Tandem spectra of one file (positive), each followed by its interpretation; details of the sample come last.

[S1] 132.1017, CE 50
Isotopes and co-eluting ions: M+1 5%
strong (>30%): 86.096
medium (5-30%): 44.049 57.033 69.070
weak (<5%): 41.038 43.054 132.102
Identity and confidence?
Formula C6H13NO2, ion [M+H]+. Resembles Leucine (CC(C)CC(N)C(=O)O) but not peak for peak; possibly an isomer. Ambiguous: Norleucine (CCCCC(N)C(=O)O) fits too. tR 8.3 min.

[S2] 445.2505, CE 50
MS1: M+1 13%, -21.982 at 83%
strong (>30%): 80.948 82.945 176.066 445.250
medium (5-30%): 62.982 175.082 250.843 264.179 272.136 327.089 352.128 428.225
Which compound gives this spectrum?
No annotation. tR 8.4 min.

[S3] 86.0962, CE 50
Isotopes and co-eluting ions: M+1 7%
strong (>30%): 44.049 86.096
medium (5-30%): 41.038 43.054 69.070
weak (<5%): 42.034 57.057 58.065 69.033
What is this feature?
Assigned ions: 69.070 C5H9+, 44.049 C2H6N+, 41.038 C3H5+. Ion formula C5H12N+; adduct and structure open. May be an in-source fragment. tR 8.4 min.

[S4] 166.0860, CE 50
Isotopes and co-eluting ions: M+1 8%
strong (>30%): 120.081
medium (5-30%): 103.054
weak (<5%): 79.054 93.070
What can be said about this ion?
Main product ions: 120.081 C8H10N+, 103.054 C8H7+, 93.070 C7H9+, 79.054 C6H7+. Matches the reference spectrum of Phenylalanine. Formula C9H11NO2, ion [M+H]+, structure NC(Cc1ccccc1)C(=O)O. Class: Organic acids and derivatives > Carboxylic acids and derivatives. tR 8.3 min.

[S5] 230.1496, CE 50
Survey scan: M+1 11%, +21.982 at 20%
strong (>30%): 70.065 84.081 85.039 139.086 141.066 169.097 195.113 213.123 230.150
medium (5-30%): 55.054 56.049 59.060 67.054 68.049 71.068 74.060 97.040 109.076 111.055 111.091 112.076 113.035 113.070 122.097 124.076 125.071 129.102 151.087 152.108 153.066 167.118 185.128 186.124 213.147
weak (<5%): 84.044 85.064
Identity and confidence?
Main product ions: 213.123 C10H17N2O3+, 169.097 C8H13N2O2+. C10H20N3O3+; most likely C10H19N3O3 as [M+H]+. No structure assigned. tR 8.4 min.
Structure candidates for C10H19N3O3 [M+H]+, most likely first: CC(O)C1NC(=O)C(CCCCN)NC1=O (in silico) (13%) | not listed (87%)

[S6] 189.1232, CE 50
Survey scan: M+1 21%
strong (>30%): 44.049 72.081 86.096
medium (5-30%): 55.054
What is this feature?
Peaks explained: 86.096 C5H12N+, 72.081 C4H10N+, 55.054 C4H7+, 44.049 C2H6N+. C8H17N2O3+; most likely C8H16N2O3 as [M+H]+. No structure assigned. tR 8.4 min.

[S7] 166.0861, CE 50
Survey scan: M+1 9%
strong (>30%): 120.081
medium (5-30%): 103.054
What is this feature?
Losses: CH2O2 (formic acid (or H2O + CO)) to 120.081. Characteristic ions: 120.081 phenylalanine immonium. [M+H]+, C9H11NO2, NC(Cc1ccccc1)C(=O)O, Phenylalanine [level 2]. Compound class: Carboxylic acids and derivatives. tR 8.4 min.

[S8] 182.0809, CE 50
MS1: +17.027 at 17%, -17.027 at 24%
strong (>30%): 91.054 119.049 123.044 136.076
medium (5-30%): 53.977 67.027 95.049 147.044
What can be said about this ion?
Fragment formulas: 136.076 C8H10NO+, 123.044 C7H7O2+, 119.049 C8H7O+. Neutral formula C9H11NO3 ([M+H]+); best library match Tyrosine, SMILES NC(Cc1ccc(O)cc1)C(=O)O. (Organic acids and derivatives > Carboxylic acids and derivatives). tR 8.3 min.

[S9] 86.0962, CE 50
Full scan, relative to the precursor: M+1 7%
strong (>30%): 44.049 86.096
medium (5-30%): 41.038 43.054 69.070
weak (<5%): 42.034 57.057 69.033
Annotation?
Ion formula C5H12N+; adduct and structure open. May be an in-source fragment. tR 8.3 min.

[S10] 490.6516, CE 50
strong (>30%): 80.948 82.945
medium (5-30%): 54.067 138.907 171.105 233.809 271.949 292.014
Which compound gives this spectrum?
No annotation. tR 8.4 min.

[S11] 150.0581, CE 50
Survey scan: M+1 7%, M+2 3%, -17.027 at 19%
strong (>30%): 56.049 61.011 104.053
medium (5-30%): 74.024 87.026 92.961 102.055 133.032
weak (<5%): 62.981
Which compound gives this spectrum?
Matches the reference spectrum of Methionine. Formula C5H11NO2S, ion [M+H]+, structure CSCCC(N)C(=O)O. Compound class: Organic acids and derivatives / Carboxylic acids and derivatives. tR 8.3 min.

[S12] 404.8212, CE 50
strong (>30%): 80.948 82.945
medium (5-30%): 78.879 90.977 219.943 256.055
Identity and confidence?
Unassigned. tR 8.4 min.

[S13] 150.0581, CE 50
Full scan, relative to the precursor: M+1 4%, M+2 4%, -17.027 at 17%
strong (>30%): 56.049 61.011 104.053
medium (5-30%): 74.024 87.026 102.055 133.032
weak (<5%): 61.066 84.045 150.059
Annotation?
C5H11NO2S, seen as [M+H]+. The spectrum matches Methionine, CSCCC(N)C(=O)O (MSI level 2). tR 8.4 min.

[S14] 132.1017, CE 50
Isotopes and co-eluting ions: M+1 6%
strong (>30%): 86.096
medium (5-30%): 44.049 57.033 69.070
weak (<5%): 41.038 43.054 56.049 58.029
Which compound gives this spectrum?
C6H13NO2, [M+H]+: Leucine or an isomer (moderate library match). OC(=O)C(N)CC(C)C The isomer Norleucine (CCCCC(N)C(=O)O) fits about as well. Compound class: Carboxylic acids and derivatives. tR 8.4 min.

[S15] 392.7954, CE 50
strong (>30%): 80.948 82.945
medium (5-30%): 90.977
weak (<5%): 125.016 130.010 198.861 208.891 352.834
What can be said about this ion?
No annotation. tR 8.4 min.

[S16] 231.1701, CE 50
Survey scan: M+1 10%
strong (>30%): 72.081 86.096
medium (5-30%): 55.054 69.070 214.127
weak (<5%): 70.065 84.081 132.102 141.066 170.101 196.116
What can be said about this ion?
Level 3: C11H22N2O3 | [M+H]+ | ValylIsoleucine or isomer | C(C)(CC)C(NC(=O)C(N)C(C)C)C(=O)O. tR 8.4 min.

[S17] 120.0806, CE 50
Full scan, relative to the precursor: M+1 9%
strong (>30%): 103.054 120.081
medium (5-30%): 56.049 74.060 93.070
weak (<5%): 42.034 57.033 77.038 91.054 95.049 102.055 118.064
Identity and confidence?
Ion formula C8H10N+; adduct and structure open. May be an in-source fragment. tR 8.4 min.

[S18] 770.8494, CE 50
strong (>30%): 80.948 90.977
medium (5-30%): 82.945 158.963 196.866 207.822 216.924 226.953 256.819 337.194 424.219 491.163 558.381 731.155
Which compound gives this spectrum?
No confident match or formula. tR 8.3 min.

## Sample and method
Source: Escherichia coli
MS platform: Thermo Orbitrap Exploris 240
Strain: clinical isolate
Time: 2 h
Material: culture supernatant
Dose: 4x MIC
Study: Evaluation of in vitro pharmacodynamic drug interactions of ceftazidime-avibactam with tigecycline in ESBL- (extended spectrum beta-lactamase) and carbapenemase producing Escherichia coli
